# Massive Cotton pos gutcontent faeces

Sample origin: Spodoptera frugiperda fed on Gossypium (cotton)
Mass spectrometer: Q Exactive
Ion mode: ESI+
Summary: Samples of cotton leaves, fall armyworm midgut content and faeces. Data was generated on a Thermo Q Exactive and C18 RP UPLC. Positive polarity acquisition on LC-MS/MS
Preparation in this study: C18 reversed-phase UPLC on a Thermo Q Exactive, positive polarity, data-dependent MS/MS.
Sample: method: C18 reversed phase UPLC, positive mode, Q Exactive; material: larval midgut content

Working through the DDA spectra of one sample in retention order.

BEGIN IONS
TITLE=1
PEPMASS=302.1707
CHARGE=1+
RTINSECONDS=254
70.0658 35 C4H8N+
72.0814 25 C4H10N+
84.0449 18 C4H6NO+
84.0812 8 C5H10N+
86.0970 57 C5H12N+
102.0554 8 C4H8NO2+
130.0503 9 C5H8NO3+ loss of C8H16N2O2
153.0661 24 C7H9N2O2+ loss of C6H15NO3
157.0973 18 C7H13N2O2+ loss of C6H11NO3
171.0764 100 C7H11N2O3+ loss of C6H13NO2
175.1190 23
185.0922 19 C8H13N2O3+ loss of C5H11NO2
185.1650 16 C10H21N2O+ loss of C3H3NO4
198.1125 89 C10H16NO3+ loss of C3H8N2O2
203.1026 10 C8H15N2O4+ loss of C5H9NO
215.1388 30 C10H19N2O3+ loss of C3H5NO2
285.1443 32 C13H21N2O5+ loss of NH3
302.1708 72 C13H24N3O5+ precursor
END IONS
Likely formula C13H23N3O5 ([M+H]+, ion C13H24N3O5+).

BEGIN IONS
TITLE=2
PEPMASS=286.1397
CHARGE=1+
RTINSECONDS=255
70.0658 24 C4H8N+
84.0450 14 C4H6NO+
86.0970 7 C5H12N+
112.0761 3
116.0710 9 C5H10NO2+ loss of C7H10N2O3
127.0868 15 C6H11N2O+ loss of C6H9NO4
153.0661 25 C7H9N2O2+ loss of C5H11NO3
155.0817 12 C7H11N2O2+ loss of C5H9NO3
171.0764 100 C7H11N2O3+ loss of C5H9NO2
182.0814 18 C9H12NO3+ loss of C3H8N2O2
208.0141 6
209.0925 3
226.9548 9
229.1546 5
244.9647 3
267.9814 5
269.1133 12 C12H17N2O5+ loss of NH3
286.1400 24 C12H20N3O5+ precursor
END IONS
Likely formula C12H19N3O5 ([M+H]+, ion C12H20N3O5+). Class: Carboxylic acids and derivatives.

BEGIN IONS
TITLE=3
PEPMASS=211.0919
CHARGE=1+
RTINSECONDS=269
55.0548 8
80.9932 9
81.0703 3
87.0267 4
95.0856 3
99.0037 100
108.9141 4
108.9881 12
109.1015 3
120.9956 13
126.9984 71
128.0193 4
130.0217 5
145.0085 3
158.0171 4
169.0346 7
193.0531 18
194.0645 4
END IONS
Unassigned.

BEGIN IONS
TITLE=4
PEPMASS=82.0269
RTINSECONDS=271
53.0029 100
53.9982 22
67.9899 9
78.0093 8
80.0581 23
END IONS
Unknown.

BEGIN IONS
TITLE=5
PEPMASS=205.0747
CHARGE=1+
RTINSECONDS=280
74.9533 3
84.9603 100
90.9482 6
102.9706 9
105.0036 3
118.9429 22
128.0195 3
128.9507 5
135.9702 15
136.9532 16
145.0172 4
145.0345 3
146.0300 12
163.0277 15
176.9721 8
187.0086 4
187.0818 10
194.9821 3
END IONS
No confident match or formula.

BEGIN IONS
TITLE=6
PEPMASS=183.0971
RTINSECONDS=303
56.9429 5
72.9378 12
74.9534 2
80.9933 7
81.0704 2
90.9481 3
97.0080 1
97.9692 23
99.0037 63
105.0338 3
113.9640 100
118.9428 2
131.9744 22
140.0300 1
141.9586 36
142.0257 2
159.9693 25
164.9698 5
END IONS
Unassigned.

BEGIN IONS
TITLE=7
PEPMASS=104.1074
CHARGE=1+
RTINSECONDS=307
53.0028 5
58.0658 10 C3H8N+ loss of C2H6O
60.0814 12 C3H10N+ loss of C2H4O
65.0673 5
69.0705 18 C5H9+ loss of H2O + NH3
86.0970 51 C5H12N+ loss of H2O
104.1074 100 C5H14NO+ precursor
END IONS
The ion is C5H14NO+.

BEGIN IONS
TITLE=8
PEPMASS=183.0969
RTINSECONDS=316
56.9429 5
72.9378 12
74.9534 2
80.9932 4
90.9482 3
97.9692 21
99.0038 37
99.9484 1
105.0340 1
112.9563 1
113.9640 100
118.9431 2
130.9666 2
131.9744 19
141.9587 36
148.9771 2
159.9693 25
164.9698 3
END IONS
No confident match or formula.

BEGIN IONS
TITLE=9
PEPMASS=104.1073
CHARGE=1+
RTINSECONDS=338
51.9121 3
58.0658 17 C3H8N+ loss of C2H6O
60.0815 5 C3H10N+ loss of C2H4O
60.9583 7
69.0705 29 C5H9+ loss of H2O + NH3
71.0297 5
86.0605 8
86.0970 100 C5H12N+ loss of H2O
104.1074 50 C5H14NO+ precursor
END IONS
The ion is C5H14NO+.

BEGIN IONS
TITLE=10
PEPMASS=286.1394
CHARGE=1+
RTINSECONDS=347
70.0658 39 C4H8N+
84.0449 5 C4H6NO+
86.0970 7 C5H12N+
112.0760 100 C6H10NO+ loss of C6H10N2O4
113.9639 10
116.0712 4 C5H10NO2+ loss of C7H10N2O3
128.9511 5
131.9747 4
140.0706 99 C7H10NO2+ loss of C5H10N2O3
153.0658 8 C7H9N2O2+ loss of C5H11NO3
155.0031 6
157.0973 11 C7H13N2O2+ loss of C5H7NO3
171.0763 30 C7H11N2O3+ loss of C5H9NO2
181.1689 3
182.0811 10 C9H12NO3+ loss of C3H8N2O2
185.9488 4
203.9591 4
286.1389 13 C12H20N3O5+ precursor
END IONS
Likely formula C12H19N3O5 ([M+H]+, ion C12H20N3O5+). Class: Carboxylic acids and derivatives.
Ranked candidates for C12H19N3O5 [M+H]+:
  CC(=O)N1CCCC1C(=O)NC(CCC(N)=O)C(=O)O (in silico), p=15%
  not listed, p=85%

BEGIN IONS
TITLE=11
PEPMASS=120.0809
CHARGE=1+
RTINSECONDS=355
50.9040 2
56.9654 2
60.0451 2
88.0237 13
88.0264 2
91.0547 2 C7H7+ loss of CH3N
93.0704 6 C7H9+ loss of HCN
95.0491 2
97.0289 5
97.9917 2
103.0546 21 C8H7+ loss of NH3
116.0023 2
120.0811 100 C8H10N+ precursor
END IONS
The ion is C8H10N+.

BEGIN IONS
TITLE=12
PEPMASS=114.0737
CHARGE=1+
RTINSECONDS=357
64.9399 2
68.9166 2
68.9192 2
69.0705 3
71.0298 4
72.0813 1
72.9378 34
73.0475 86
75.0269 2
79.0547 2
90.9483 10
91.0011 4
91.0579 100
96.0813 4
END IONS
No confident match or formula.

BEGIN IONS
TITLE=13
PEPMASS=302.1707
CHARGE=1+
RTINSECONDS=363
70.0658 6 C4H8N+
72.0816 4 C4H10N+
84.0449 20 C4H6NO+
86.0971 29 C5H12N+
102.0554 4 C4H8NO2+
130.0501 8 C5H8NO3+ loss of C8H16N2O2
142.0500 11 C6H8NO3+ loss of C7H16N2O2
153.0662 27 C7H9N2O2+ loss of C6H15NO3
157.1343 5 C8H17N2O+ loss of C5H7NO4
171.0765 100 C7H11N2O3+ loss of C6H13NO2
175.1196 5
187.1447 11 C9H19N2O2+ loss of C4H5NO3
198.1125 100 C10H16NO3+ loss of C3H8N2O2
199.1805 7 C11H23N2O+ loss of C2HNO4
237.9085 6
263.1398 6
285.1446 35 C13H21N2O5+ loss of NH3
302.1711 62 C13H24N3O5+ precursor
END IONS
Likely formula C13H23N3O5 ([M+H]+, ion C13H24N3O5+). Class: Carboxylic acids and derivatives.

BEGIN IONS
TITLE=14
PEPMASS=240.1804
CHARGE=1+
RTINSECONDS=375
86.8709 4
89.0602 34 C4H9O2+ loss of C6H17NO3
101.0701 3
125.8882 3
133.0864 20
139.9628 4
177.1122 6 C8H17O4+ loss of C2H9NO
195.1229 100 C8H19O5+ loss of C2H7N
END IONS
Likely formula C10H22O5 ([M+NH4]+, ion C10H26NO5+). Class: Organooxygen compounds.
Ranked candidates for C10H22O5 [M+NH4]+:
  3,6,9,12-Tetraoxatetradecan-1-ol, CCOCCOCCOCCOCCO, p=56%
  not listed, p=44%

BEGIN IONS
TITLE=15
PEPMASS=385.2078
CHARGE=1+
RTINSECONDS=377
70.0658 67 C4H8N+
72.0814 17 C4H10N+
86.0971 21 C5H12N+
100.0759 3
111.0555 10 C5H7N2O+
139.0501 4 C6H7N2O2+
157.0609 40 C6H9N2O3+
175.1187 4 C6H15N4O2+
178.1235 3
179.9568 3
181.0970 4
185.1655 15 C10H21N2O+
229.1549 100 C11H21N2O3+ loss of C6H8N2O3
255.3114 3
273.7554 3
295.2648 4
316.9063 4
385.2085 10 C17H29N4O6+ precursor
END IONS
Likely formula C17H28N4O6 ([M+H]+, ion C17H29N4O6+).

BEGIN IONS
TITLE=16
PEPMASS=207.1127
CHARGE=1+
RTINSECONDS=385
103.0546 2 C8H7+ loss of C3H8N2O2
107.0496 2 C7H7O+ loss of C4H8N2O
120.0810 70 C8H10N+ loss of C3H5NO2
131.0493 12 C9H7O+ loss of C2H8N2O
149.0598 11 C9H9O2+ loss of C2H6N2
161.1074 19 C10H13N2+ loss of CH2O2
166.0863 11 C9H12NO2+ loss of C2H3N
189.1024 2 C11H13N2O+ loss of H2O
190.0859 1 C11H12NO2+ loss of NH3
207.1128 100 C11H15N2O2+ precursor
END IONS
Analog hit: N-acetylphenylalanine | CC(=O)NC(Cc1ccccc1)C(=O)O | [M+H]+ | delta -0.9840 | +HN -O. That gives C11H14N2O2 ([M+H]+). Reads as O replaced by NH (such as acid to amide). The scaffold is a hypothesis.

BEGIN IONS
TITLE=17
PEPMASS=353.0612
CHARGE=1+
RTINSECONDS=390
84.0815 3
86.0969 2
161.1882 2
207.0903 2
221.0746 2
243.3067 2
259.7575 2
273.0509 5 C13H9N2O5+ loss of CH4O4
291.0608 2 C13H11N2O6+ loss of CH2O3
299.0296 4
307.0565 3 C13H11N2O7+ loss of CH2O2
317.0413 12 C14H9N2O7+ loss of 2 H2O
335.0515 33 C14H11N2O8+ loss of H2O
345.2222 2
353.0614 100 C14H13N2O9+ precursor
END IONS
C14H13N2O9+ fits the precursor and fragments; [M+H]+ of C14H12N2O9. Structure not assigned.

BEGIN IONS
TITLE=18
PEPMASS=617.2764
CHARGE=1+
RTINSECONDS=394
70.0658 33 C4H8N+
86.0969 6 C5H12N+
111.9204 5
112.0761 72 C6H10NO+
118.8905 5
133.0621 5 C4H9N2O3+
140.0707 100 C7H10NO2+
157.0974 39 C7H13N2O2+
213.0868 9 C9H13N2O4+
231.0971 10
240.1340 10
268.1286 51 C10H16N6O3+•
332.1439 9
351.1666 45
369.1776 19
480.2073 20
580.7589 5
599.2665 18 C25H39N6O11+ loss of H2O
END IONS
Likely formula C25H40N6O12 ([M+H]+, ion C25H41N6O12+). Class: Polypeptides.
Ranked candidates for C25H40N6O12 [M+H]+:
  CC(=O)N1CCCC1C(=O)NC(CCC(N)=O)C(=O)NC(C(=O)NC(CCC(=O)O)C(=O)NC(C(=O)O)C(C)O)C(C)O (in silico), p=19%
  not listed, p=81%

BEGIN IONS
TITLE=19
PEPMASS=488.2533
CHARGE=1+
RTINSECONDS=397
56.0501 7 C3H6N+
70.0658 38 C4H8N+
84.0813 2
86.0969 14 C5H12N+
101.0712 2
104.0532 38 C4H10NS+
110.0719 2
149.0744 16 C5H13N2OS+
173.1283 3
178.0499 2
185.1646 2
187.1086 2
201.1228 4
216.1499 7 C13H18N3+
229.1547 100 C11H21N2O3+
242.1502 2
243.0794 8
260.1061 19
END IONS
The ion is C21H38N5O6S+.

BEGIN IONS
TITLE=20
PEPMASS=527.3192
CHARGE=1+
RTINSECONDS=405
70.0658 45 C4H8N+
86.0969 20 C5H12N+
127.0870 6 C6H11N2O+
155.0815 10 C7H11N2O2+
157.1336 6 C8H17N2O+
183.1492 4 C10H19N2O+
185.1282 6 C9H17N2O2+
212.1025 9
215.8892 5
215.9028 9
229.1547 100 C11H21N2O3+
286.1751 9
297.1909 6 C13H29O7+
299.1709 7
325.1853 4
343.1969 11
414.2353 5 C18H32N5O6+ loss of C6H11NO
527.3195 24 C24H43N6O7+ precursor
END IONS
Likely formula C24H42N6O7 ([M+H]+, ion C24H43N6O7+).

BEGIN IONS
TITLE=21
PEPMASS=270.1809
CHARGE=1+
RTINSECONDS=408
70.0658 6 C4H8N+
86.0970 14 C5H12N+ loss of C8H12N2O3
116.0709 15 C5H10NO2+ loss of C8H14N2O
120.9355 2
127.1231 3
148.9765 3
155.1180 100 C8H15N2O+ loss of C5H9NO2
166.9876 4
196.9442 2
205.8905 2
212.1277 12
219.0085 2
253.1551 10 C13H21N2O3+ loss of NH3
270.1809 18 C13H24N3O3+ precursor
END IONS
Likely formula C13H23N3O3 ([M+H]+, ion C13H24N3O3+).

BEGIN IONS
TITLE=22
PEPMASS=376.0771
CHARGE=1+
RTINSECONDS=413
59.0611 6 C2H7N2+
70.0657 3
212.0342 3
215.9848 5
240.0771 9 C13H10N3O2+ loss of C3H4O6
245.0549 3
255.0400 20 C13H7N2O4+ loss of C3H7NO4
268.0715 43 C14H10N3O3+ loss of C2H4O5
273.0507 7 C13H9N2O5+ loss of C3H5NO3
279.0399 3
283.0581 3
286.0825 20 C14H12N3O4+ loss of C2H2O4
296.0666 88 C15H10N3O4+ loss of CH4O4
300.0137 4
314.0770 100 C15H12N3O5+ loss of CH2O3
340.0567 6 C16H10N3O6+ loss of 2 H2O
358.0667 23 C16H12N3O7+ loss of H2O
376.0777 6 C16H14N3O8+ precursor
END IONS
Best ion formula, uncertain: C16H14N3O8+.

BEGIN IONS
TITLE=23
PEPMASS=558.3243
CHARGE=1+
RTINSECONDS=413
86.0970 100 C5H12N+
170.0450 4 C7H8NO4+
186.0875 4
187.0714 7 C7H11N2O4+
197.1286 6 C10H17N2O2+
204.0979 11 C7H14N3O4+
228.1345 8 C10H18N3O3+
242.1499 37 C11H20N3O3+
311.1717 4
317.1819 7 C13H25N4O5+
327.2387 10
339.1660 5
355.2338 11
424.2551 4 C20H34N5O5+ loss of C4H10N2O3
428.2137 4
452.2500 6 C21H34N5O6+ loss of C3H10N2O2
469.2772 4 C21H37N6O6+ loss of C3H7NO2
558.3252 7 C24H44N7O8+ precursor
END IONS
Likely formula C24H43N7O8 ([M+H]+, ion C24H44N7O8+).

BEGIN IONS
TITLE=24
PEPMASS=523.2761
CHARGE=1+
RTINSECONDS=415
55.0549 3
72.0814 100 C4H10N+
84.0450 4 C4H6NO+
86.0970 23 C5H12N+
102.0552 6 C4H8NO2+
136.0759 8 C8H10NO+
165.0547 8 C9H9O3+
182.0813 26 C9H12NO3+
185.1646 4
197.1286 20 C10H17N2O2+
215.1390 88 C10H19N2O3+
216.8617 4
225.1233 14 C11H17N2O3+
243.1340 77 C11H19N2O4+
281.1495 41 C14H21N2O4+
296.1968 7 C15H26N3O3+
324.1920 10 C16H26N3O4+ loss of C9H13NO4
342.2025 15 C16H28N3O5+ loss of C9H11NO3
END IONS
Likely formula C25H38N4O8 ([M+H]+, ion C25H39N4O8+). Class: Polypeptides.

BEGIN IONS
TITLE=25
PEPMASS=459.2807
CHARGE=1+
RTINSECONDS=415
63.0827 4
70.0658 12 C4H8N+
72.0815 100 C4H10N+
80.9866 4
86.0970 15 C5H12N+
97.0517 5
102.0556 12 C4H8NO2+
118.9708 4
120.0810 5 C8H10N+
132.1022 11 C6H14NO2+
183.1129 8 C9H15N2O2+
201.1232 56 C9H17N2O3+
229.1183 96 C10H17N2O4+
231.1703 58 C11H23N2O3+
328.1868 17 C15H26N3O5+ loss of C6H13NO2
END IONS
Likely formula C21H38N4O7 ([M+H]+, ion C21H39N4O7+).

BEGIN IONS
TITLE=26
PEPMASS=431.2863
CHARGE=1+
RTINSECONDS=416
72.0814 67 C4H10N+
74.0607 3
86.0423 3
86.0970 11 C5H12N+
101.0713 7 C4H9N2O+
120.0811 3
128.1073 4
129.1024 3
132.1023 5 C6H14NO2+
171.1487 2
173.1286 100 C8H17N2O2+
199.1447 3
201.1233 82 C9H17N2O3+
208.9311 3
229.1550 3
231.1704 60 C11H23N2O3+
252.0611 3
300.1919 12 C14H26N3O4+ loss of C6H13NO2
END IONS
Likely formula C20H38N4O6 ([M+H]+, ion C20H39N4O6+).
Ranked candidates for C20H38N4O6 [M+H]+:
  CC(C)CC(NC(=O)C(NC(=O)C(NC(=O)C(N)C(C)O)C(C)C)C(C)C)C(=O)O (in silico), p=8%
  CCC(C)C(NC(=O)C(NC(=O)C(NC(=O)C(N)C(C)O)C(C)C)C(C)C)C(=O)O (in silico), p=6%
  not listed, p=86%

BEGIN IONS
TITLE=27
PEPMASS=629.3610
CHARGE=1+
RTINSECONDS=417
86.0970 100 C5H12N+
141.0661 8 C6H9N2O2+
158.0925 12 C6H12N3O2+
186.0874 20 C7H12N3O3+
197.1283 8 C10H17N2O2+
228.1346 11 C10H18N3O3+
242.1499 37 C11H20N3O3+
275.1351 10 C10H19N4O5+
311.1713 10
339.1659 9
355.2340 9
410.2047 8 C18H28N5O6+
424.2550 9
452.2507 16 C21H34N5O6+ loss of C6H15N3O3
469.2778 10 C21H37N6O6+ loss of C6H12N2O3
523.2873 14 C24H39N6O7+ loss of C3H10N2O2
540.3143 16 C24H42N7O7+ loss of C3H7NO2
629.3627 13 C27H49N8O9+ precursor
END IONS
Likely formula C27H48N8O9 ([M+H]+, ion C27H49N8O9+).

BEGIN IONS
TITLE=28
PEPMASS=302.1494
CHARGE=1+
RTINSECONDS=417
70.0658 13
86.0970 20
107.0495 6
114.0552 15
116.0709 20
130.0652 10
132.0807 15 C9H10N+ loss of C7H10N2O3
143.1182 17
144.0809 15 C10H10N+ loss of C6H10N2O3
159.0917 100 C10H11N2+ loss of C6H9NO3
170.0599 22 C11H8NO+ loss of C5H12N2O2
171.0763 5
171.1131 5
237.9089 5
269.1437 7
281.1161 7
285.1233 64 C16H17N2O3+ loss of NH3
302.1497 10 C16H20N3O3+ precursor
END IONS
Formula C16H19N3O3, ion [M+H]+. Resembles trp-pro (NC(Cc1c[nH]c2ccccc12)C(=O)N1CCCC1C(=O)O) but not peak for peak; possibly an isomer. Class: Organic acids and derivatives > Carboxylic acids and derivatives.

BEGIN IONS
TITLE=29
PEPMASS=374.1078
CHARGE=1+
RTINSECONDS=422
68.0666 3
71.9510 2
86.0970 91
87.1004 32
119.0492 7 C8H7O+
120.0811 3
129.0658 3
132.1021 3
144.1213 2
147.0442 100 C9H7O2+
197.1282 2
215.1398 6
216.0827 8
242.1499 5
243.1334 4
243.1533 13
245.1856 3
246.1891 10
END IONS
The ion is C15H20NO10+. This ion alone may not settle the call.
